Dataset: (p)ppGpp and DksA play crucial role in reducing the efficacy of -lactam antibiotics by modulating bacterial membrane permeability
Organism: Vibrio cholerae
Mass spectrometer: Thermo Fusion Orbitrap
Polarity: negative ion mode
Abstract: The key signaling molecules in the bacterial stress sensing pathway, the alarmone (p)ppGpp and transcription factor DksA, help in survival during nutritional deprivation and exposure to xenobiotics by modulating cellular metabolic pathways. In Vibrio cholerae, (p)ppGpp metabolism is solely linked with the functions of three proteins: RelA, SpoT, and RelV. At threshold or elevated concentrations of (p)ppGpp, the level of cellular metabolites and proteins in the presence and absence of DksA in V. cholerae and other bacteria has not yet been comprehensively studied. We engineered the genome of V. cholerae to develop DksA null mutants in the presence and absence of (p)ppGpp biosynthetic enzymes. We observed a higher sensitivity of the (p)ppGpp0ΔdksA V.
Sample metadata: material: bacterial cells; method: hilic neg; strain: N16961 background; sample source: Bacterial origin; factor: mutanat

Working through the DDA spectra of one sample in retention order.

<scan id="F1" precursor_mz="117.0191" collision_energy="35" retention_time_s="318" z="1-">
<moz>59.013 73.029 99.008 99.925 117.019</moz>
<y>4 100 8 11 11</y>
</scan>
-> The ion is C4H5O4-.
Peak formulas, by exact mass: 73.029 C3H5O2- (loss of CO2) | 99.008 C4H3O3- (loss of H2O) | 117.019 C4H5O4- (precursor)

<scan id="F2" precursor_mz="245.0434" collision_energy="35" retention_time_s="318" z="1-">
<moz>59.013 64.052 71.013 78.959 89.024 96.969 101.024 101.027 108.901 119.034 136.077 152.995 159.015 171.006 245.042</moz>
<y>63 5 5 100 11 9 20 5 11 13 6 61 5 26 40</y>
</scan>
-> The ion is C6H14O8P-. Class: Organic phosphoric acids and derivatives.
Peak formulas, by exact mass: 59.013 C2H3O2- | 71.013 C3H3O2- | 78.959 O3P- | 89.024 C3H5O3- | 96.969 H2O4P- | 101.024 C4H5O3- | 119.034 C4H7O4- | 152.995 C3H6O5P- (loss of C3H8O3) | 171.006 C3H8O6P- (loss of C3H6O2) | 245.042 C6H14O8P- (precursor)

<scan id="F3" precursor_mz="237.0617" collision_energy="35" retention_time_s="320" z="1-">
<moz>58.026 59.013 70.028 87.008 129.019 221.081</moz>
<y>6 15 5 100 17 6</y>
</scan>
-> The ion is C8H13O8-.
Peak formulas, by exact mass: 59.013 C2H3O2- | 87.008 C3H3O3- | 129.019 C5H5O4-
Structure candidates for C8H14O8 [M-H]-, most likely first: 0.31 3-Deoxy-manno-oct-2-ulosonic acid, O=C(O)C1(O)CC(O)C(O)C(C(O)CO)O1 | 0.25 O=C(O)C(=O)CC(O)C(O)C(O)C(O)CO | 0.44 none of these

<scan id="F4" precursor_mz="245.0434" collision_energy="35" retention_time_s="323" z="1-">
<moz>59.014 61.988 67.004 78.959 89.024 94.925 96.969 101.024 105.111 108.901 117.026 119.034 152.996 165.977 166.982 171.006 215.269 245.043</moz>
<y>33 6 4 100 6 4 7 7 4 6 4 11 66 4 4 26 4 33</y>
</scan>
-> The ion is C6H14O8P-.
Peak formulas, by exact mass: 59.014 C2H3O2- | 78.959 O3P- | 89.024 C3H5O3- | 96.969 H2O4P- | 101.024 C4H5O3- | 119.034 C4H7O4- | 152.996 C3H6O5P- (loss of C3H8O3) | 171.006 C3H8O6P- (loss of C3H6O2) | 245.043 C6H14O8P- (precursor)

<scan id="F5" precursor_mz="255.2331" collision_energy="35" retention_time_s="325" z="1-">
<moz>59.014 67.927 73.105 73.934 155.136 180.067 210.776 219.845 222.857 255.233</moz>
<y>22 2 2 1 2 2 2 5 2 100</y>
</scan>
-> The ion is C16H31O2-.
Peak formulas, by exact mass: 59.014 C2H3O2- | 255.233 C16H31O2- (precursor)

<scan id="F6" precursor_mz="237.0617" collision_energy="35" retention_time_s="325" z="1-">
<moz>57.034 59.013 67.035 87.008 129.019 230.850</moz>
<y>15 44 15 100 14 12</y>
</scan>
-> C8H13O8-; most likely C8H14O8 as [M-H]-. No structure assigned.
Peak formulas, by exact mass: 57.034 C3H5O- | 59.013 C2H3O2- | 87.008 C3H3O3- | 129.019 C5H5O4-
Structure candidates for C8H14O8 [M-H]-, most likely first: 0.52 O=C(O)C(=O)CC(O)C(O)C(O)C(O)CO | 0.26 3-Deoxy-manno-oct-2-ulosonic acid, O=C(O)C1(O)CC(O)C(O)C(C(O)CO)O1 | 0.22 none of these

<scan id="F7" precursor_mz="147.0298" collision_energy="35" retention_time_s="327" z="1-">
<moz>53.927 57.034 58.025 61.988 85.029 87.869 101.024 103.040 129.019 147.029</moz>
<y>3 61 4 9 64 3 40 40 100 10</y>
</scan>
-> Level 2: 2-Hydroxyglutaric acid | C5H8O5 | [M-H]- | O=C(O)CCC(O)C(=O)O Alternative with the same formula: 3-Hydroxyglutaric acid (O=C(O)CC(O)CC(=O)O).
Peak formulas, by exact mass: 57.034 C3H5O- (loss of C2H2O4) | 85.029 C4H5O2- (loss of CH2O3) | 101.024 C4H5O3- (loss of CH2O2) | 103.040 C4H7O3- (loss of CO2) | 129.019 C5H5O4- (loss of H2O) | 147.029 C5H7O5- (precursor)

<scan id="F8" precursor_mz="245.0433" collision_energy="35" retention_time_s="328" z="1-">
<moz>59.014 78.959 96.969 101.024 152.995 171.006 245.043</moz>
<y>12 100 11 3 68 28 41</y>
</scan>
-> The ion is C6H14O8P-.
Peak formulas, by exact mass: 59.014 C2H3O2- | 78.959 O3P- | 96.969 H2O4P- | 152.995 C3H6O5P- (loss of C3H8O3) | 171.006 C3H8O6P- (loss of C3H6O2) | 245.043 C6H14O8P- (precursor)

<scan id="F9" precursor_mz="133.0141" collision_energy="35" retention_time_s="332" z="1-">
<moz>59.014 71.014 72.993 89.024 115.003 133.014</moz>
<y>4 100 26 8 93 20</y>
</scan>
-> The ion is C4H5O5-.
Peak formulas, by exact mass: 59.014 C2H3O2- (loss of C2H2O3) | 71.014 C3H3O2- (loss of CH2O3) | 72.993 C2HO3- (loss of C2H4O2) | 89.024 C3H5O3- (loss of CO2) | 115.003 C4H3O4- (loss of H2O) | 133.014 C4H5O5- (precursor)

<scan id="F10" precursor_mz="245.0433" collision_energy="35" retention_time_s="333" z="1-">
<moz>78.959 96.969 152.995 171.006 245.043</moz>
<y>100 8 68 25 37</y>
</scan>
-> The ion is C6H14O8P-.
Peak formulas, by exact mass: 78.959 O3P- | 96.969 H2O4P- | 152.995 C3H6O5P- (loss of C3H8O3) | 171.006 C3H8O6P- (loss of C3H6O2) | 245.043 C6H14O8P- (precursor)

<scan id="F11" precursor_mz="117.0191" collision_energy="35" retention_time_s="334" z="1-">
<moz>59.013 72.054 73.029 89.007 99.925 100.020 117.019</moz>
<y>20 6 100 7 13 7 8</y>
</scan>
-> The ion is C4H5O4-.
Peak formulas, by exact mass: 59.013 C2H3O2- (loss of C2H2O2) | 73.029 C3H5O2- (loss of CO2) | 117.019 C4H5O4- (precursor)

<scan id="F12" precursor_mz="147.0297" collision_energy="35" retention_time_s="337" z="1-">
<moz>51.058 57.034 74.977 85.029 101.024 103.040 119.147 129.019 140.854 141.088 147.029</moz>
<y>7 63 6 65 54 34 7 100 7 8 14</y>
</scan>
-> 2-Hydroxyglutaric acid, C5H8O5, [M-H]-, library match (level 2). SMILES O=C(O)CCC(O)C(=O)O Could also be 3-Hydroxyglutaric acid (O=C(O)CC(O)CC(=O)O).
Peak formulas, by exact mass: 57.034 C3H5O- (loss of C2H2O4) | 85.029 C4H5O2- (loss of CH2O3) | 101.024 C4H5O3- (loss of CH2O2) | 103.040 C4H7O3- (loss of CO2) | 129.019 C5H5O4- (loss of H2O) | 147.029 C5H7O5- (precursor)

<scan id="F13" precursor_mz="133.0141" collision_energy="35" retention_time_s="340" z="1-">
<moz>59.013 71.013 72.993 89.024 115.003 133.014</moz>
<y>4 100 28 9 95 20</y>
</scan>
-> The ion is C4H5O5-. Class: Hydroxy acids and derivatives.
Peak formulas, by exact mass: 71.013 C3H3O2- (loss of CH2O3) | 72.993 C2HO3- (loss of C2H4O2) | 89.024 C3H5O3- (loss of CO2) | 115.003 C4H3O4- (loss of H2O) | 133.014 C4H5O5- (precursor)

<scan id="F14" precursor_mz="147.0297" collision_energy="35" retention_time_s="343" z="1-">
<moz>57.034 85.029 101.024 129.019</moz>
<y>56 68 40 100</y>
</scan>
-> The ion is C5H7O5-.
Peak formulas, by exact mass: 57.034 C3H5O- (loss of C2H2O4) | 85.029 C4H5O2- (loss of CH2O3) | 101.024 C4H5O3- (loss of CH2O2) | 129.019 C5H5O4- (loss of H2O)

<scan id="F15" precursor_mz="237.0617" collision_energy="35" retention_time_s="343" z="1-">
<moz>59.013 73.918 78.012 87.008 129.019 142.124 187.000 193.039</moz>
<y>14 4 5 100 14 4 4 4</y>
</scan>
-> The ion is C8H13O8-.
Peak formulas, by exact mass: 59.013 C2H3O2- | 87.008 C3H3O3- | 129.019 C5H5O4-
Structure candidates for C8H14O8 [M-H]-, most likely first: 0.31 3-Deoxy-manno-oct-2-ulosonic acid, O=C(O)C1(O)CC(O)C(O)C(C(O)CO)O1 | 0.25 O=C(O)C(=O)CC(O)C(O)C(O)C(O)CO | 0.44 none of these

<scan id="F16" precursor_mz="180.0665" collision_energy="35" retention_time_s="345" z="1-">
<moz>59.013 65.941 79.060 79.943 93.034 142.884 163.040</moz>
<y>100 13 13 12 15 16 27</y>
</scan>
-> C9H10NO3-; most likely C9H11NO3 as [M-H]-. No structure assigned.
Peak formulas, by exact mass: 59.013 C2H3O2- | 93.034 C6H5O- (loss of C3H5NO2) | 163.040 C9H7O3- (loss of NH3)
Structure candidates for C9H11NO3 [M-H]-, most likely first: 0.21 Tyrosine, NC(Cc1ccc(O)cc1)C(=O)O | 0.13 3-Amino-3-(4-hydroxyphenyl)propionic acid, NC(CC(=O)O)c1ccc(O)cc1 | 0.66 none of these

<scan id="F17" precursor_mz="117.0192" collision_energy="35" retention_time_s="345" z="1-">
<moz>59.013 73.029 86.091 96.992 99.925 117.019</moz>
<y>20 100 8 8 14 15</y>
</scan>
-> The ion is C4H5O4-.
Peak formulas, by exact mass: 59.013 C2H3O2- (loss of C2H2O2) | 73.029 C3H5O2- (loss of CO2) | 117.019 C4H5O4- (precursor)

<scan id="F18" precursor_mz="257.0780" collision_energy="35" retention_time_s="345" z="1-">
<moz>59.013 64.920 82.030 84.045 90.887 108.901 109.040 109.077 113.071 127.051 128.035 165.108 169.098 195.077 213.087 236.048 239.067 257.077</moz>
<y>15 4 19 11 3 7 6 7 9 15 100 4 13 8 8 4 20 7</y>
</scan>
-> The ion is C10H13N2O6-.
Peak formulas, by exact mass: 59.013 C2H3O2- | 82.030 C4H4NO- | 84.045 C4H6NO- | 109.040 C5H5N2O- | 109.077 C6H9N2- | 113.071 C5H9N2O- | 127.051 C5H7N2O2- | 128.035 C5H6NO3- | 169.098 C8H13N2O2- (loss of C2O4) | 195.077 C9H11N2O3- (loss of CH2O3) | 213.087 C9H13N2O4- (loss of CO2) | 239.067 C10H11N2O5- (loss of H2O) | 257.077 C10H13N2O6- (precursor)

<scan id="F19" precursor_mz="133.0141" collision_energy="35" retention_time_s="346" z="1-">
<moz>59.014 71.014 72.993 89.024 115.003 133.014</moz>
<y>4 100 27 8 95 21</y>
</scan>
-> The ion is C4H5O5-.
Peak formulas, by exact mass: 59.014 C2H3O2- (loss of C2H2O3) | 71.014 C3H3O2- (loss of CH2O3) | 72.993 C2HO3- (loss of C2H4O2) | 89.024 C3H5O3- (loss of CO2) | 115.003 C4H3O4- (loss of H2O) | 133.014 C4H5O5- (precursor)

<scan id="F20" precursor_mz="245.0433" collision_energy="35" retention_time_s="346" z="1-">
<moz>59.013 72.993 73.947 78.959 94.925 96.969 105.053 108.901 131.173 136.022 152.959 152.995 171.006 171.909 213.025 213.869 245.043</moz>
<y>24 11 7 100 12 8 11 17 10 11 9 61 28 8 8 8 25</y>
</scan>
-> The ion is C6H14O8P-.
Peak formulas, by exact mass: 59.013 C2H3O2- | 72.993 C2HO3- | 78.959 O3P- | 96.969 H2O4P- | 152.995 C3H6O5P- (loss of C3H8O3) | 171.006 C3H8O6P- (loss of C3H6O2) | 245.043 C6H14O8P- (precursor)

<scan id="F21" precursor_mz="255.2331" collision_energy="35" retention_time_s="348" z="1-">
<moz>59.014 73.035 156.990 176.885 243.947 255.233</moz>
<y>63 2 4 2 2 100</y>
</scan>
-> The ion is C16H31O2-.
Peak formulas, by exact mass: 59.014 C2H3O2- | 255.233 C16H31O2- (precursor)
Structure candidates for C16H32O2 [M-H]-, most likely first: 0.09 tetradecan-2-yl acetate, CCCCCCCCCCCCC(C)OC(C)=O | 0.07 Tetradecyl acetate, CCCCCCCCCCCCCCOC(C)=O | 0.05 tetradecan-7-yl acetate, CCCCCCCC(CCCCCC)OC(C)=O | 0.05 tetradecan-6-yl acetate, CCCCCCCCC(CCCCC)OC(C)=O | 0.74 none of these

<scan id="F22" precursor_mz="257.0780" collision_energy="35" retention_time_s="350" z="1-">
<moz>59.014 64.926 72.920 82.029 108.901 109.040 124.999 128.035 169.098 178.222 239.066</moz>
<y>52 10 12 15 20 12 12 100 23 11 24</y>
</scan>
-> The ion is C10H13N2O6-.
Peak formulas, by exact mass: 59.014 C2H3O2- | 82.029 C4H4NO- | 109.040 C5H5N2O- | 124.999 C4HN2O3- | 128.035 C5H6NO3- | 169.098 C8H13N2O2- (loss of C2O4) | 239.066 C10H11N2O5- (loss of H2O)

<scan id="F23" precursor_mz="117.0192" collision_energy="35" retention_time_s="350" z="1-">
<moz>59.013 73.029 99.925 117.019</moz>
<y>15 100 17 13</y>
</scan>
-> The ion is C4H5O4-.
Peak formulas, by exact mass: 59.013 C2H3O2- (loss of C2H2O2) | 73.029 C3H5O2- (loss of CO2) | 117.019 C4H5O4- (precursor)

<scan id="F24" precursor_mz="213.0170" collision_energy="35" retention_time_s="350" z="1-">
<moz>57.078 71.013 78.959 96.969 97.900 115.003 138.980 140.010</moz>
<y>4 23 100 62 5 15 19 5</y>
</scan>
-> The ion is C5H10O7P-.
Peak formulas, by exact mass: 71.013 C3H3O2- | 78.959 O3P- | 96.969 H2O4P- | 115.003 C4H3O4- (loss of CH7O3P) | 138.980 C2H4O5P- (loss of C3H6O2)

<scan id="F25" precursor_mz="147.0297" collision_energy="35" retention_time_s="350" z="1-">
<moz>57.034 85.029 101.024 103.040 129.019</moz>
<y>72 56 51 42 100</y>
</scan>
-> C5H8O5, seen as [M-H]-. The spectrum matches 2-Hydroxyglutaric acid, O=C(O)CCC(O)C(=O)O (MSI level 2). Ambiguous: 3-Hydroxyglutaric acid (O=C(O)CC(O)CC(=O)O) fits too.
Peak formulas, by exact mass: 57.034 C3H5O- (loss of C2H2O4) | 85.029 C4H5O2- (loss of CH2O3) | 101.024 C4H5O3- (loss of CH2O2) | 103.040 C4H7O3- (loss of CO2) | 129.019 C5H5O4- (loss of H2O)

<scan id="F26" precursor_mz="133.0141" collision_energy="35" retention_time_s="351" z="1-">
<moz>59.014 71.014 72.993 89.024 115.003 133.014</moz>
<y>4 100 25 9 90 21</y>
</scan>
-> The ion is C4H5O5-. Class: Hydroxy acids and derivatives.
Peak formulas, by exact mass: 59.014 C2H3O2- (loss of C2H2O3) | 71.014 C3H3O2- (loss of CH2O3) | 72.993 C2HO3- (loss of C2H4O2) | 89.024 C3H5O3- (loss of CO2) | 115.003 C4H3O4- (loss of H2O) | 133.014 C4H5O5- (precursor)

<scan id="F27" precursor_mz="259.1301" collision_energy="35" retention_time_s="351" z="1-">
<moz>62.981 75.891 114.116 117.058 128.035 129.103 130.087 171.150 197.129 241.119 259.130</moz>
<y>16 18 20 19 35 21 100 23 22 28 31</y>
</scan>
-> C11H19N2O5-; most likely C11H20N2O5 as [M-H]-. No structure assigned.
Peak formulas, by exact mass: 117.058 C8H7N-• | 128.035 C5H6NO3- | 129.103 C6H13N2O- | 130.087 C6H12NO2- | 171.150 C9H19N2O- (loss of C2O4) | 197.129 C10H17N2O2- (loss of CH2O3) | 241.119 C11H17N2O4- (loss of H2O) | 259.130 C11H19N2O5- (precursor)
Structure candidates for C11H20N2O5 [M-H]-, most likely first: 0.21 Glu-Leu, CC(C)CC(NC(=O)C(N)CCC(=O)O)C(=O)O | 0.11 glutamylisoleucine, CCC(C)C(NC(=O)C(N)CCC(=O)O)C(=O)O | 0.68 none of these

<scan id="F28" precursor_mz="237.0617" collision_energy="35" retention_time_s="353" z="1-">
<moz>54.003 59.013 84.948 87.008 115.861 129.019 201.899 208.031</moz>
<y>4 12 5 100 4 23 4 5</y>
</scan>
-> The ion is C8H13O8-.
Peak formulas, by exact mass: 59.013 C2H3O2- | 87.008 C3H3O3- | 129.019 C5H5O4-
Structure candidates for C8H14O8 [M-H]-, most likely first: 0.31 3-Deoxy-manno-oct-2-ulosonic acid, O=C(O)C1(O)CC(O)C(O)C(C(O)CO)O1 | 0.25 O=C(O)C(=O)CC(O)C(O)C(O)C(O)CO | 0.44 none of these

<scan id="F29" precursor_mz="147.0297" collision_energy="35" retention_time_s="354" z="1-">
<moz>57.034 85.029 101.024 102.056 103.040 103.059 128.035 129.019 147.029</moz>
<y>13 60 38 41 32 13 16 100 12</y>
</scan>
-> The ion is C5H7O5-.
Peak formulas, by exact mass: 57.034 C3H5O- (loss of C2H2O4) | 85.029 C4H5O2- (loss of CH2O3) | 101.024 C4H5O3- (loss of CH2O2) | 103.040 C4H7O3- (loss of CO2) | 129.019 C5H5O4- (loss of H2O) | 147.029 C5H7O5- (precursor)
